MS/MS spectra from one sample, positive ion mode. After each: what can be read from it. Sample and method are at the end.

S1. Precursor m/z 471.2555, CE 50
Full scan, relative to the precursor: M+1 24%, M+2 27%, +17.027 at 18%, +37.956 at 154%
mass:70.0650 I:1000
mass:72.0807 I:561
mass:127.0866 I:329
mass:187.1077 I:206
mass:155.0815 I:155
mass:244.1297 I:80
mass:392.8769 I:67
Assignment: Likely formula C20H34N6O7 ([M+H]+, ion C20H35N6O7+). RT 462 s.
Assigned peaks: 70.0650 C4H8N+ | 72.0807 C4H10N+ | 127.0866 C6H11N2O+ | 155.0815 C7H11N2O2+ | 187.1077 C8H15N2O3+ | 244.1297 C10H18N3O4+

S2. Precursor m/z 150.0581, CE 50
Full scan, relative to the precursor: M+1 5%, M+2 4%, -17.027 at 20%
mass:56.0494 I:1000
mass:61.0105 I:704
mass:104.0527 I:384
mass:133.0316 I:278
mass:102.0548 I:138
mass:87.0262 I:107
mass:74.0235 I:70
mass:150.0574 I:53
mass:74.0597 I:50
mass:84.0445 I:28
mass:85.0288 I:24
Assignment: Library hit: Methionine; C5H11NO2S; [M+H]+; CSCCC(N)C(=O)O. RT 463 s.
Assigned peaks: 56.0494 C3H6N+ (loss of C2H6O2S) | 61.0105 C2H5S+ (loss of C3H7NO2) | 74.0235 C2H4NO2+ (loss of C3H8S) | 74.0597 C3H8NO+ (loss of C2H4OS) | 84.0445 C4H6NO+ (loss of CH6OS) | 85.0288 C4H5O2+ (loss of CH7NS) | 87.0262 C4H7S+ (loss of CH5NO2) | 102.0548 C4H8NO2+ (loss of CH4S) | 104.0527 C4H10NS+ (loss of CH2O2) | 133.0316 C5H9O2S+ (loss of NH3) | 150.0574 C5H12NO2S+ precursor

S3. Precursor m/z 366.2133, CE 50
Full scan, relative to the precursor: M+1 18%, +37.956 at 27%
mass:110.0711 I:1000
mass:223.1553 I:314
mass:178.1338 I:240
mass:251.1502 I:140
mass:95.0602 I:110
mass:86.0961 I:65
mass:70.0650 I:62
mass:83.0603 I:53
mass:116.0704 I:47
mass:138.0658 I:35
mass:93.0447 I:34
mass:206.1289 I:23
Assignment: Likely formula C17H27N5O4 ([M+H]+, ion C17H28N5O4+). RT 463 s.
Assigned peaks: 70.0650 C4H8N+ | 83.0603 C4H7N2+ | 86.0961 C5H12N+ | 95.0602 C5H7N2+ | 110.0711 C5H8N3+ | 116.0704 C5H10NO2+ | 178.1338 C10H16N3+ | 223.1553 C11H19N4O+ | 251.1502 C12H19N4O2+
Structure candidates for C17H27N5O4 [M+H]+, most likely first: CC(C)CC(NC(=O)C(N)Cc1cnc[nH]1)C(=O)N1CCCC1C(=O)O, p=44% | CCC(C)C(NC(=O)C(N)Cc1cnc[nH]1)C(=O)N1CCCC1C(=O)O, p=16% | not listed, p=40%

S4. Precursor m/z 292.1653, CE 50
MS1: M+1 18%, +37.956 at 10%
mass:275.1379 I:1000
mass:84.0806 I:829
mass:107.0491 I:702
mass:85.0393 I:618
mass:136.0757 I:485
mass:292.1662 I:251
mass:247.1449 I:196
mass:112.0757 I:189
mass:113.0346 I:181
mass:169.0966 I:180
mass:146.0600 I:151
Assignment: Likely formula C15H21N3O3 ([M+H]+, ion C15H22N3O3+). Likely class: Carboxylic acids and derivatives. RT 463 s.
Assigned peaks: 84.0806 C5H10N+ | 85.0393 C3H5N2O+ | 107.0491 C7H7O+ | 112.0757 C6H10NO+ | 113.0346 C4H5N2O2+ | 136.0757 C8H10NO+ | 146.0600 C9H8NO+ | 169.0966 C8H13N2O2+ | 275.1379 C15H19N2O3+ (loss of NH3) | 292.1662 C15H22N3O3+ precursor

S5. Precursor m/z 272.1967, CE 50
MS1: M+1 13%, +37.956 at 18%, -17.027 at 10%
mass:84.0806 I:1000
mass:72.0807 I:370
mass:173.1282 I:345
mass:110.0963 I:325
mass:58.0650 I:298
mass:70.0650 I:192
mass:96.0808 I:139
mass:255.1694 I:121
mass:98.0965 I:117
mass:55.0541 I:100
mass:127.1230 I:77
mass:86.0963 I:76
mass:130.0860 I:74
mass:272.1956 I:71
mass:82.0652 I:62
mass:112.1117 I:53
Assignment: Likely formula C13H25N3O3 ([M+H]+, ion C13H26N3O3+). RT 463 s.
Assigned peaks: 55.0541 C4H7+ | 58.0650 C3H8N+ | 70.0650 C4H8N+ | 72.0807 C4H10N+ | 82.0652 C5H8N+ | 84.0806 C5H10N+ | 86.0963 C5H12N+ | 96.0808 C6H10N+ | 98.0965 C6H12N+ | 110.0963 C7H12N+ | 112.1117 C7H14N+ | 127.1230 C7H15N2+ | 130.0860 C6H12NO2+ | 173.1282 C8H17N2O2+ (loss of C5H9NO) | 255.1694 C13H23N2O3+ (loss of NH3) | 272.1956 C13H26N3O3+ precursor

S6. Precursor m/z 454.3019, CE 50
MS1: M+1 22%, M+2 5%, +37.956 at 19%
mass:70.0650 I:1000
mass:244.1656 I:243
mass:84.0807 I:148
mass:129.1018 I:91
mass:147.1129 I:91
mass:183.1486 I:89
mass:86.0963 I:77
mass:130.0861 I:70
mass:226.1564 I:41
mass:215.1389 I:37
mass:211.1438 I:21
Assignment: The ion is C22H40N5O5+. RT 463 s.
Assigned peaks: 70.0650 C4H8N+ | 84.0807 C5H10N+ | 86.0963 C5H12N+ | 129.1018 C6H13N2O+ | 130.0861 C6H12NO2+ | 147.1129 C6H15N2O2+ | 183.1486 C10H19N2O+ | 244.1656 C11H22N3O3+

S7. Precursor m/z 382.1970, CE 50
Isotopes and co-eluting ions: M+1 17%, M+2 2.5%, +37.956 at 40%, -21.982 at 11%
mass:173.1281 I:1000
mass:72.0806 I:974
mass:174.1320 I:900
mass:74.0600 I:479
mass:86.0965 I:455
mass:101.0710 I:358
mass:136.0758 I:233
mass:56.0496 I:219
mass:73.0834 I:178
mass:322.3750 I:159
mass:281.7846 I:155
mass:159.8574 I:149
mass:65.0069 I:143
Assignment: Likely formula C18H27N3O6 ([M+H]+, ion C18H28N3O6+). RT 463 s.
Assigned peaks: 56.0496 C3H6N+ | 72.0806 C4H10N+ | 74.0600 C3H8NO+ | 86.0965 C5H12N+ | 101.0710 C4H9N2O+ | 136.0758 C8H10NO+ | 173.1281 C8H17N2O2+
Structure candidates for C18H27N3O6 [M+H]+, most likely first: Thr-Val-Tyr, CC(C)C(NC(=O)C(N)C(C)O)C(=O)NC(Cc1ccc(O)cc1)C(=O)O, p=52% | Val-Thr-Tyr, CC(C)C(N)C(=O)NC(C(=O)NC(Cc1ccc(O)cc1)C(=O)O)C(C)O, p=4% | not listed, p=44%

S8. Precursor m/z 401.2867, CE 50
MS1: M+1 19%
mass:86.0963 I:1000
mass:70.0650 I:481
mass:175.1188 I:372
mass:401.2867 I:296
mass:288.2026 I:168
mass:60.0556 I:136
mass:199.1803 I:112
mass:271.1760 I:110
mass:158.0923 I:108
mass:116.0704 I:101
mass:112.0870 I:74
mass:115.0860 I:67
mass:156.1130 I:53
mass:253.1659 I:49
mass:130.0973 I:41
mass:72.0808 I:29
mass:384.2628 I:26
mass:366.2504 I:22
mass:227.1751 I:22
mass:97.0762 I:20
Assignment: [M+H]+ of C18H36N6O4: isoleucylleucylarginine, CCC(C)C(N)C(=O)NC(CC(C)C)C(=O)NC(CCCN=C(N)N)C(=O)O, or an isomer much like it. RT 464 s.
Assigned peaks: 70.0650 C4H8N+ | 86.0963 C5H12N+ | 112.0870 C5H10N3+ | 115.0860 C5H11N2O+ | 116.0704 C5H10NO2+ | 130.0973 C5H12N3O+ | 156.1130 C7H14N3O+ | 158.0923 C6H12N3O2+ | 175.1188 C6H15N4O2+ | 199.1803 C11H23N2O+ | 253.1659 C12H21N4O2+ | 271.1760 C12H23N4O3+ | 288.2026 C12H26N5O3+ | 401.2867 C18H37N6O4+ precursor

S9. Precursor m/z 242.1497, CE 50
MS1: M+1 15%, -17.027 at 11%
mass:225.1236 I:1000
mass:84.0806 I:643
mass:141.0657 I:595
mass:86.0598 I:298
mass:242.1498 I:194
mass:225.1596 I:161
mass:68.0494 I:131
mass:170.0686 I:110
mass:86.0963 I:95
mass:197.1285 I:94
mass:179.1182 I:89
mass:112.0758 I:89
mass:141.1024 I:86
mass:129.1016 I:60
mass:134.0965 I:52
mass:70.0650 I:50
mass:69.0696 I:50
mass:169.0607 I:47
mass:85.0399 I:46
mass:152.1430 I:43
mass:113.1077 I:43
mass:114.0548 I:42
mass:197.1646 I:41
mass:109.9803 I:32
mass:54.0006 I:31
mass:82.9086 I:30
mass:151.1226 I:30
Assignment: The ion is C11H20N3O3+. May be an in-source fragment. RT 464 s.
Assigned peaks: 68.0494 C4H6N+ | 69.0696 C5H9+ | 70.0650 C4H8N+ | 84.0806 C5H10N+ | 85.0399 C3H5N2O+ | 86.0598 C4H8NO+ | 86.0963 C5H12N+ | 112.0758 C6H10NO+ | 113.1077 C6H13N2+ | 114.0548 C5H8NO2+ | 129.1016 C6H13N2O+ | 134.0965 C9H12N+ | 141.0657 C6H9N2O2+ | 141.1024 C7H13N2O+ | 152.1430 C10H18N+ (loss of CH2N2O3) | 169.0607 C7H9N2O3+ (loss of C4H11N) | 170.0686 C7H10N2O3+• | 179.1182 C10H15N2O+ (loss of CH5NO2) | 197.1285 C10H17N2O2+ (loss of CH3NO) | 225.1236 C11H17N2O3+ (loss of NH3) | 242.1498 C11H20N3O3+ precursor

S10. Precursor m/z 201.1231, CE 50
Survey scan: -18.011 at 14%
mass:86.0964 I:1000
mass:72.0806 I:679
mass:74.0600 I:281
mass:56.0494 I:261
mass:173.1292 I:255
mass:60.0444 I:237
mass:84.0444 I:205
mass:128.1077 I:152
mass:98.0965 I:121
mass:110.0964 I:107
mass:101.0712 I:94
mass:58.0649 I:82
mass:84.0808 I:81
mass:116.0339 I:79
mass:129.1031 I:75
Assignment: The ion is C9H17N2O3+. RT 464 s.
Assigned peaks: 56.0494 C3H6N+ | 58.0649 C3H8N+ | 60.0444 C2H6NO+ | 72.0806 C4H10N+ | 74.0600 C3H8NO+ | 84.0444 C4H6NO+ | 84.0808 C5H10N+ | 86.0964 C5H12N+ | 98.0965 C6H12N+ | 101.0712 C4H9N2O+ | 110.0964 C7H12N+ (loss of C2H5NO3) | 116.0339 C4H6NO3+ (loss of C5H11N) | 128.1077 C7H14NO+ (loss of C2H3NO2) | 173.1292 C8H17N2O2+ (loss of CO)

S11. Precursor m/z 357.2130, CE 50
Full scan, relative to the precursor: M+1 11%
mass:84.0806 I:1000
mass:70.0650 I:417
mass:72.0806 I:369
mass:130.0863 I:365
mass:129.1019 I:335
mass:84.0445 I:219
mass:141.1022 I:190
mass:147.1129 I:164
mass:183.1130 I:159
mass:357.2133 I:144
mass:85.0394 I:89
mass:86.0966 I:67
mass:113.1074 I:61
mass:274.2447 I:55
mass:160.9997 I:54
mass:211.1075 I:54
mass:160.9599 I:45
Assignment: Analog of PyroGlu-Pro-Lys (NCCCCC(NC(=O)C1CCCN1C(=O)C1CCC(=O)N1)C(=O)O); mass difference +2.0157, +H2. That gives C16H28N4O5 ([M+H]+). The scaffold is a hypothesis. RT 464 s.
Assigned peaks: 70.0650 C4H8N+ | 72.0806 C4H10N+ | 84.0445 C4H6NO+ | 84.0806 C5H10N+ | 86.0966 C5H12N+ | 129.1019 C6H13N2O+ | 130.0863 C6H12NO2+ | 147.1129 C6H15N2O2+ | 183.1130 C9H15N2O2+ | 211.1075 C10H15N2O3+ | 357.2133 C16H29N4O5+ precursor

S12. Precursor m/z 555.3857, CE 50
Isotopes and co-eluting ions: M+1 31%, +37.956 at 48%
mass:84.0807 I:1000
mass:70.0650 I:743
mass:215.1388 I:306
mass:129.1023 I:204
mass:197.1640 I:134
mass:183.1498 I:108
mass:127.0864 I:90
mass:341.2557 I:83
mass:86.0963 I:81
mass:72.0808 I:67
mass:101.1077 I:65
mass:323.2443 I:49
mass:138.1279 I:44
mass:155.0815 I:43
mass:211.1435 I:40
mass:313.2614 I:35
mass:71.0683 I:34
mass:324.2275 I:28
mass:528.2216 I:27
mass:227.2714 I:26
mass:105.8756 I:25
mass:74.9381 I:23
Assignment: Likely formula C27H50N6O6 ([M+H]+, ion C27H51N6O6+). RT 464 s.
Assigned peaks: 70.0650 C4H8N+ | 72.0808 C4H10N+ | 84.0807 C5H10N+ | 86.0963 C5H12N+ | 101.1077 C5H13N2+ | 127.0864 C6H11N2O+ | 129.1023 C6H13N2O+ | 138.1279 C9H16N+ | 155.0815 C7H11N2O2+ | 183.1498 C10H19N2O+ | 197.1640 C11H21N2O+ | 215.1388 C10H19N2O3+ | 323.2443 C17H31N4O2+

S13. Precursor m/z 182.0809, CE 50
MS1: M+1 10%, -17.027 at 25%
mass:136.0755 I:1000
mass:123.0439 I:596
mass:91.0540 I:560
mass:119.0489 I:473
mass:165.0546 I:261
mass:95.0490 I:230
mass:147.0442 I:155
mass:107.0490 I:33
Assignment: Tyrosine, C9H11NO3, [M+H]+, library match (level 2). SMILES c1(O)ccc(CC(N)C(=O)O)cc1 A positional isomer or stereoisomer could give the same spectrum. RT 464 s.
Assigned peaks: 91.0540 C7H7+ (loss of C2H5NO3) | 95.0490 C6H7O+ (loss of C3H5NO2) | 107.0490 C7H7O+ (loss of C2H5NO2) | 119.0489 C8H7O+ (loss of CH5NO2) | 123.0439 C7H7O2+ (loss of C2H5NO) | 136.0755 C8H10NO+ (loss of CH2O2) | 147.0442 C9H7O2+ (loss of H2O + NH3) | 165.0546 C9H9O3+ (loss of NH3)

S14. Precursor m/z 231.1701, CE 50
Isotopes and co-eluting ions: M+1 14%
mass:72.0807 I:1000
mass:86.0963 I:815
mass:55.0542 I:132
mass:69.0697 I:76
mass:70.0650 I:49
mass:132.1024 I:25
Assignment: [M+H]+ of ValylIsoleucine (C11H22N2O3); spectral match. CCC(C)C(NC(=O)C(N)C(C)C)C(=O)O Isomers are not excluded. RT 464 s.
Assigned peaks: 55.0542 C4H7+ | 70.0650 C4H8N+ | 72.0807 C4H10N+ | 86.0963 C5H12N+ | 132.1024 C6H14NO2+ (loss of C5H9NO)

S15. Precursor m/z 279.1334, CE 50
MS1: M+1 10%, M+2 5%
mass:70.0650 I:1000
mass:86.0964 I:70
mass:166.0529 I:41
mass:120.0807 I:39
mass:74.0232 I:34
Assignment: Tentative composition C14H19N2O4+. Likely class: Carboxylic acids and derivatives. RT 465 s.
Assigned peaks: 70.0650 C4H8N+ | 86.0964 C5H12N+
Structure candidates for C14H18N2O4 [M+H]+, most likely first: prolyltyrosine, O=C(O)C(Cc1ccc(O)cc1)NC(=O)C1CCCN1, p=44% | not listed, p=56%

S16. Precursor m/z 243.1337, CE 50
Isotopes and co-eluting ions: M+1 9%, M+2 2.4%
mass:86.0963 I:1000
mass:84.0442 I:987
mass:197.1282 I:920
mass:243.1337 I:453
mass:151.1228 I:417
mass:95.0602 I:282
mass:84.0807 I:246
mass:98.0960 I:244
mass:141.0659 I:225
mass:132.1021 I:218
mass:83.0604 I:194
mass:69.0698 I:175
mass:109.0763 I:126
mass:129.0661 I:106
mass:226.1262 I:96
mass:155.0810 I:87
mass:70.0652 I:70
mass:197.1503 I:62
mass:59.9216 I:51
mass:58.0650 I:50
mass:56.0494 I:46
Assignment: Likely formula C11H18N2O4 ([M+H]+, ion C11H19N2O4+). RT 465 s.
Assigned peaks: 56.0494 C3H6N+ | 58.0650 C3H8N+ | 69.0698 C5H9+ | 70.0652 C4H8N+ | 83.0604 C4H7N2+ | 84.0442 C4H6NO+ | 84.0807 C5H10N+ | 86.0963 C5H12N+ | 95.0602 C5H7N2+ | 98.0960 C6H12N+ | 109.0763 C6H9N2+ | 129.0661 C5H9N2O2+ | 132.1021 C6H14NO2+ | 141.0659 C6H9N2O2+ | 151.1228 C9H15N2+ (loss of C2H4O4) | 155.0810 C7H11N2O2+ (loss of C4H8O2) | 197.1282 C10H17N2O2+ (loss of CH2O2) | 243.1337 C11H19N2O4+ precursor

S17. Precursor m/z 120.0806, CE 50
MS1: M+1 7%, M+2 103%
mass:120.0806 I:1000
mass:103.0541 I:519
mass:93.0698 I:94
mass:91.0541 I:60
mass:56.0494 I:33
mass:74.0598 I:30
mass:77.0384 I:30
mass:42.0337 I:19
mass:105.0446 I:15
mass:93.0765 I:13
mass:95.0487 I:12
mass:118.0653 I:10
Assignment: The ion is C8H10N+. May be an in-source fragment. RT 465 s.
Assigned peaks: 56.0494 C3H6N+ (loss of C5H4) | 77.0384 C6H5+ (loss of C2H5N) | 91.0541 C7H7+ (loss of CH3N) | 93.0698 C7H9+ (loss of HCN) | 103.0541 C8H7+ (loss of NH3) | 120.0806 C8H10N+ precursor

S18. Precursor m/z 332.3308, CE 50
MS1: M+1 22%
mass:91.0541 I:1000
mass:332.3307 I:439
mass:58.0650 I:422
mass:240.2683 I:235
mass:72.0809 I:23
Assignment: [M]+ of C23H42N: Benzyl-dimethyl-tetradecylammonium, CCCCCCCCCCCCCC[N+](C)(C)Cc1ccccc1, or an isomer much like it. RT 466 s.
Assigned peaks: 58.0650 C3H8N+ | 91.0541 C7H7+ | 240.2683 C16H34N+ (loss of C7H8) | 332.3307 C23H42N+ precursor
Structure candidates for C23H42N [M]+, most likely first: Benzyl-dimethyl-tetradecylammonium, CCCCCCCCCCCCCC[N+](C)(C)Cc1ccccc1, p=96% | not listed, p=4%

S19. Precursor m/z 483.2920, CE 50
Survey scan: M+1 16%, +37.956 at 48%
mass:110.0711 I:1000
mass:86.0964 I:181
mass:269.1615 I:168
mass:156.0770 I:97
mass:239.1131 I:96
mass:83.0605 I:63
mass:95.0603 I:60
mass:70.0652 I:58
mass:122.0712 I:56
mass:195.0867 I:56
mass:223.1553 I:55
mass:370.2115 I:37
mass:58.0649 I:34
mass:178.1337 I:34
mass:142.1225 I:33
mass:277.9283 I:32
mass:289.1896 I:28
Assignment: Likely formula C22H38N6O6 ([M+H]+, ion C22H39N6O6+). RT 466 s.
Assigned peaks: 70.0652 C4H8N+ | 83.0605 C4H7N2+ | 86.0964 C5H12N+ | 95.0603 C5H7N2+ | 110.0711 C5H8N3+ | 122.0712 C6H8N3+ | 156.0770 C6H10N3O2+ | 223.1553 C11H19N4O+ | 239.1131 C10H15N4O3+ | 269.1615 C12H21N4O3+

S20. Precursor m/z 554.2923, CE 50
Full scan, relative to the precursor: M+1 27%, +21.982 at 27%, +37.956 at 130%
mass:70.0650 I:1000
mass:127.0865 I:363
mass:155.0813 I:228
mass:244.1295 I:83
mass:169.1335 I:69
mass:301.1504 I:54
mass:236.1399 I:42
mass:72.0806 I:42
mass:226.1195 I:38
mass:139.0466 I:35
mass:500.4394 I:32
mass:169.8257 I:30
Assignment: Likely formula C24H39N7O8 ([M+H]+, ion C24H40N7O8+). RT 466 s.
Assigned peaks: 70.0650 C4H8N+ | 72.0806 C4H10N+ | 127.0865 C6H11N2O+ | 155.0813 C7H11N2O2+ | 169.1335 C9H17N2O+ | 236.1399 C12H18N3O2+ | 301.1504 C12H21N4O5+
Structure candidates for C24H39N7O8 [M+H]+, most likely first: CC(NC(=O)C1CCCN1C(=O)CNC(=O)C(NC(=O)C1CCCN1C(=O)CN)C(C)C)C(=O)NCC(=O)O (in silico), p=13% | not listed, p=87%

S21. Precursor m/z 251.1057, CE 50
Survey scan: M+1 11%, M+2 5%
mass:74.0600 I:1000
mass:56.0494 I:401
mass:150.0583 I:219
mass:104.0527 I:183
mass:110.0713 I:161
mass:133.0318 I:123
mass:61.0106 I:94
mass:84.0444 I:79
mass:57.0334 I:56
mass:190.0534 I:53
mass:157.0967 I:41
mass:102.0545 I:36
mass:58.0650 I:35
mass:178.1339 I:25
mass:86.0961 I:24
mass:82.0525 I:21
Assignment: Formula C9H18N2O4S, ion [M+H]+. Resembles Thr-Met (CSCCC(NC(=O)C(N)C(C)O)C(=O)O) but not peak for peak; possibly an isomer. RT 466 s.
Assigned peaks: 56.0494 C3H6N+ | 57.0334 C3H5O+ | 58.0650 C3H8N+ | 61.0106 C2H5S+ | 74.0600 C3H8NO+ | 84.0444 C4H6NO+ | 86.0961 C5H12N+ | 102.0545 C4H8NO2+ | 104.0527 C4H10NS+ | 133.0318 C5H9O2S+ | 150.0583 C5H12NO2S+ | 157.0967 C7H13N2O2+ (loss of C2H6O2S) | 190.0534 C7H12NO3S+ (loss of C2H7NO)

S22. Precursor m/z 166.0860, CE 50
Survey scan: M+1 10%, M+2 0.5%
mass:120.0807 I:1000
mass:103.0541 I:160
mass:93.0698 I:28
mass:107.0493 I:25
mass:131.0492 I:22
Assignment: [M+H]+ of Phenylalanine (C9H11NO2); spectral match. NC(Cc1ccccc1)C(=O)O. RT 466 s.
Assigned peaks: 93.0698 C7H9+ (loss of C2H3NO2) | 103.0541 C8H7+ (loss of CH5NO2) | 107.0493 C7H7O+ (loss of C2H5NO) | 120.0807 C8H10N+ (loss of CH2O2) | 131.0492 C9H7O+ (loss of H2O + NH3)

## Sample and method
Mass spectrometer: Thermo Orbitrap Exploris 240
Run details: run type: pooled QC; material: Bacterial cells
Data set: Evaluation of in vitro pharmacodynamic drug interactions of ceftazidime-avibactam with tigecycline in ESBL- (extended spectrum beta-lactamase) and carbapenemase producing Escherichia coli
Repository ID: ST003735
